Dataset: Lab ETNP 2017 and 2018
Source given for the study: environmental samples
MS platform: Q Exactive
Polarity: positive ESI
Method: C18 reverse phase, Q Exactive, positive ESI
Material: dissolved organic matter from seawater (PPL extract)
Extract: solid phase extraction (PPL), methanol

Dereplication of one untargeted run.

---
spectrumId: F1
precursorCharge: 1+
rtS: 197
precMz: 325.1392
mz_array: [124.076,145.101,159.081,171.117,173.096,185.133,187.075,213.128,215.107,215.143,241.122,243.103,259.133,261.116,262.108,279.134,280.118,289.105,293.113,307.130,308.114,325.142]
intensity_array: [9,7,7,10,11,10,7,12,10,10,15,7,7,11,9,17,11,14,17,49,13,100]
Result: Not annotated.

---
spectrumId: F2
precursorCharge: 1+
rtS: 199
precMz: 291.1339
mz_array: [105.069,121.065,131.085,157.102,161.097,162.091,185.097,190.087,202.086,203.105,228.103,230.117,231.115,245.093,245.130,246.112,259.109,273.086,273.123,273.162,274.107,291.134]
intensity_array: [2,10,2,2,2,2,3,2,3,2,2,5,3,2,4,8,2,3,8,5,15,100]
ann: ["C8H9+","C8H9O+","C10H11+","C12H13+","C11H13O+","C10H12NO+","C13H13O+","C11H12NO2+","C12H12NO2+",null,"C14H14NO2+","C14H16NO2+",null,"C13H13N2O3+",null,null,null,null,"C15H17N2O3+",null,"C15H16NO4+","C15H19N2O4+ (precursor)"]
Result: Ion formula C15H19N2O4+; adduct and structure open. (p = 0.99)

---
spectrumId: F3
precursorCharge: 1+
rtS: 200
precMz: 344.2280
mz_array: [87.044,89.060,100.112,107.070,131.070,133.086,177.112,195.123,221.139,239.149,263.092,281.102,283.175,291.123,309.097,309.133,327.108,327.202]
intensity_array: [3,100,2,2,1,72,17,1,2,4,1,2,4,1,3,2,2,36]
ann: [null,"C4H9O2+ from *CCOCCO",null,null,null,"C6H13O3+ from *CCOCCOCCO","C8H17O4+ from *CCOCCOCCOCCO",null,null,null,null,null,null,null,null,null,null,"C14H31O8+"]
Result: heptaethylene glycol, OCCOCCOCCOCCOCCOCCOCCO; C14H30O8, [M+NH4]+. No standard was run. Class: Organooxygen compounds. (p = 0.96).
Ranked candidates for C14H30O8 [M+NH4]+: heptaethylene glycol, OCCOCCOCCOCCOCCOCCOCCO (0.96); none of these (0.04)
